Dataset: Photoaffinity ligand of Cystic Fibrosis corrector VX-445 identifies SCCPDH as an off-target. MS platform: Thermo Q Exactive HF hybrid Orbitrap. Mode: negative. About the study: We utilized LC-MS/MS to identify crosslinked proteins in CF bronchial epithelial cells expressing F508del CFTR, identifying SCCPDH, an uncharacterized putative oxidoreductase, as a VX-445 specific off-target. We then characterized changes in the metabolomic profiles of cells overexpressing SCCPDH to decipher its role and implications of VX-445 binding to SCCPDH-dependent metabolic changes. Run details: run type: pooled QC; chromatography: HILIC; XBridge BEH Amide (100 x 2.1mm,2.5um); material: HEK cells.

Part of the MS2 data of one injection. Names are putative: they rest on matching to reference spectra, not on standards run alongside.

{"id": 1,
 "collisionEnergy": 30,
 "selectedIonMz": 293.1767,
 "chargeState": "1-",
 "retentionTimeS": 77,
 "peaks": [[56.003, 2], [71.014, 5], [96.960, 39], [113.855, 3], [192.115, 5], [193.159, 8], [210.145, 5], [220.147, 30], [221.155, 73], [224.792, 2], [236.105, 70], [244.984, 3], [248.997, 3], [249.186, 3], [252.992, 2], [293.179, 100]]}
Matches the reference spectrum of Myristyl sulfate. Formula C14H30O4S, ion [M-H]-, structure CCCCCCCCCCCCCCOS(=O)(=O)O. Chain isomers are possible.
Peak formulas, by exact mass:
71.014 C3H3O2-
96.960 HO4S-
221.155 C14H21O2- loss of H8O2S
293.179 C14H29O4S- precursor

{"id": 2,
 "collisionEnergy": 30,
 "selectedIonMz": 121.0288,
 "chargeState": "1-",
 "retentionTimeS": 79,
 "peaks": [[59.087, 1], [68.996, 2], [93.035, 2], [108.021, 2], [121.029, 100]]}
Likely formula C7H6O2 ([M-H]-, ion C7H5O2-). Estimated probability 0.98.
Ranked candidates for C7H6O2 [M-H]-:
0.30 2-Hydroxybenzaldehyde, O=Cc1ccccc1O
0.19 3-Hydroxybenzaldehyde, O=Cc1cccc(O)c1
0.51 other
Peak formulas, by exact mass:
93.035 C6H5O- loss of CO
121.029 C7H5O2- precursor

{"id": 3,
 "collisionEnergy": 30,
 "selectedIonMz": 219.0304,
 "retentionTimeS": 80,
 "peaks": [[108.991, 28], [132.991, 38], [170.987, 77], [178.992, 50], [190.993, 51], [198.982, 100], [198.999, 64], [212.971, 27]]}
No confident match or formula.

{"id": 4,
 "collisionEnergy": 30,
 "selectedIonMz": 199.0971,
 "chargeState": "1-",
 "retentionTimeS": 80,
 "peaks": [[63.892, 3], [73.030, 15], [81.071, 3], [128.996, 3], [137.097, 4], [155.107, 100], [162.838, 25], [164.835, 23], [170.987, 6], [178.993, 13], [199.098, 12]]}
Composition C10H15O4-; not identified further. Estimated probability 1.00.
Peak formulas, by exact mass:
73.030 C3H5O2-
137.097 C9H13O- loss of CH2O3
155.107 C9H15O2- loss of CO2
199.098 C10H15O4- precursor

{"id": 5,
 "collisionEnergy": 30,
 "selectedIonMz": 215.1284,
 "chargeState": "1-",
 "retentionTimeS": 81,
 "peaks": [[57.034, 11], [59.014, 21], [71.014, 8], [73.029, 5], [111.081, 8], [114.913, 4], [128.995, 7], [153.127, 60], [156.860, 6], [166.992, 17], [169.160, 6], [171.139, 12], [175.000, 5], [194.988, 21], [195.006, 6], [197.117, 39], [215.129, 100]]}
Likely formula C11H20O4 ([M-H]-, ion C11H19O4-). Estimated probability 0.96.
Ranked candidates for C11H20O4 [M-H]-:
0.24 Undecanedioic acid, O=C(O)CCCCCCCCCC(=O)O
0.76 other
Peak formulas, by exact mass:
57.034 C3H5O-
59.014 C2H3O2-
71.014 C3H3O2-
73.029 C3H5O2-
111.081 C7H11O-
153.127 C10H17O- loss of CH2O3
171.139 C10H19O2- loss of CO2
197.117 C11H17O3- loss of H2O
215.129 C11H19O4- precursor

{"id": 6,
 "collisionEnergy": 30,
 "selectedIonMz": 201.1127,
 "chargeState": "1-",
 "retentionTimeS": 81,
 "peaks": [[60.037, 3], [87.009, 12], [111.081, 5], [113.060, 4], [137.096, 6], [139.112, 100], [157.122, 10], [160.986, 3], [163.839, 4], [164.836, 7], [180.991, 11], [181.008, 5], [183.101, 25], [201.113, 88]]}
Composition C10H17O4-; not identified further. Likely class: Fatty Acyls. Estimated probability 0.99.
Peak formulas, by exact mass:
87.009 C3H3O3-
111.081 C7H11O- loss of C3H6O3
113.060 C6H9O2- loss of C4H8O2
137.096 C9H13O- loss of CH2O2 + H2O
139.112 C9H15O- loss of CH2O3
157.122 C9H17O2- loss of CO2
183.101 C10H15O3- loss of H2O
201.113 C10H17O4- precursor

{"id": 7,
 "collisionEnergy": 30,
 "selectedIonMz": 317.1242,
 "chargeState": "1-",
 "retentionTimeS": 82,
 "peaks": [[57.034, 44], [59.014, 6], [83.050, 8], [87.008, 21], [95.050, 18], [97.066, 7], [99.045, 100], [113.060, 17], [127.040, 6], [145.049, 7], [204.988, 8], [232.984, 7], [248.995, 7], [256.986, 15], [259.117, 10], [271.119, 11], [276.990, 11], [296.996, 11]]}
Composition C14H21O8-; not identified further. Estimated probability 0.92.
Peak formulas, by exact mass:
57.034 C3H5O-
59.014 C2H3O2-
83.050 C5H7O-
87.008 C3H3O3-
95.050 C6H7O-
97.066 C6H9O-
99.045 C5H7O2-
113.060 C6H9O2-
127.040 C6H7O3-
145.049 C6H9O4-
259.117 C12H19O6- loss of C2H2O2
271.119 C13H19O6- loss of CH2O2

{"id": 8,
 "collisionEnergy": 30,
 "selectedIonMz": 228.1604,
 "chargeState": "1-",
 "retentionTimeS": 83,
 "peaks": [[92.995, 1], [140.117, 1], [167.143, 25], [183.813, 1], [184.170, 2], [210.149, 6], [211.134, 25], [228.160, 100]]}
Likely formula C12H23NO3 ([M-H]-, ion C12H22NO3-). Estimated probability 1.00.
Ranked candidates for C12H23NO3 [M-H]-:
0.12 12-amino-12-oxododecanoic acid, NC(=O)CCCCCCCCCCC(=O)O (in silico)
0.88 other
Peak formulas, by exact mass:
167.143 C11H19O- loss of CH3NO2
184.170 C11H22NO- loss of CO2
210.149 C12H20NO2- loss of H2O
211.134 C12H19O3- loss of NH3
228.160 C12H22NO3- precursor

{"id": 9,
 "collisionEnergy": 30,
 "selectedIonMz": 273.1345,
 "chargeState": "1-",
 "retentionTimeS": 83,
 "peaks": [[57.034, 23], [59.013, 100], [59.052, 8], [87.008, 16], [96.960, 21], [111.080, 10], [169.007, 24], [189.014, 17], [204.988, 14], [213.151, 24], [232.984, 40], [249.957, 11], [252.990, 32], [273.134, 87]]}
Composition C13H21O6-; not identified further. This ion alone may not settle the call. Estimated probability 0.94.
Peak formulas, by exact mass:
57.034 C3H5O-
59.013 C2H3O2-
87.008 C3H3O3-
111.080 C7H11O-
273.134 C13H21O6- precursor

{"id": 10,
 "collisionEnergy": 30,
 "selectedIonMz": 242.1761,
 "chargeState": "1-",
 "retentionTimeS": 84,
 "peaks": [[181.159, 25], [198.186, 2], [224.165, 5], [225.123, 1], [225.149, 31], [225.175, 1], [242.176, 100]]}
Likely formula C13H25NO3 ([M-H]-, ion C13H24NO3-). Likely class: Fatty Acyls. Estimated probability 1.00.
Ranked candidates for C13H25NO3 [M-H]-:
0.17 13-amino-13-oxotridecanoic acid, NC(=O)CCCCCCCCCCCC(=O)O (in silico)
0.83 other
Peak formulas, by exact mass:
181.159 C12H21O- loss of CH3NO2
198.186 C12H24NO- loss of CO2
224.165 C13H22NO2- loss of H2O
225.149 C13H21O3- loss of NH3
242.176 C13H24NO3- precursor

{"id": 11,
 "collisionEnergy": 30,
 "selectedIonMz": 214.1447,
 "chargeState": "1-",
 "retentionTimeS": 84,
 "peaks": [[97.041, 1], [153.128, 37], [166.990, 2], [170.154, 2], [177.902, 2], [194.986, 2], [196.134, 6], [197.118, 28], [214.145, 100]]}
Likely formula C11H21NO3 ([M-H]-, ion C11H20NO3-). Estimated probability 1.00.
Ranked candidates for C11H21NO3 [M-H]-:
0.15 11-amino-11-oxoundecanoic acid, NC(=O)CCCCCCCCCC(=O)O (in silico)
0.85 other
Peak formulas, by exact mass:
153.128 C10H17O- loss of CH3NO2
170.154 C10H20NO- loss of CO2
196.134 C11H18NO2- loss of H2O
197.118 C11H17O3- loss of NH3
214.145 C11H20NO3- precursor

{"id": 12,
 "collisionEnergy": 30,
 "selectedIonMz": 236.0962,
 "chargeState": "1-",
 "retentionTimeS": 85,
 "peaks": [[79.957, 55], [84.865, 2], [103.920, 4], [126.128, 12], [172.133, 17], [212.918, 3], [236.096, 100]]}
Likely formula C9H19NO4S ([M-H]-, ion C9H18NO4S-). Estimated probability 0.99.
Ranked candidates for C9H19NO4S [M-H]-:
0.11 (dibutylamino)-oxomethanesulfonic acid, CCCCN(CCCC)C(=O)S(=O)(=O)O
0.89 other
Peak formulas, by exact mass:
126.128 C8H16N-
172.133 C9H18NO2- loss of O2S
236.096 C9H18NO4S- precursor
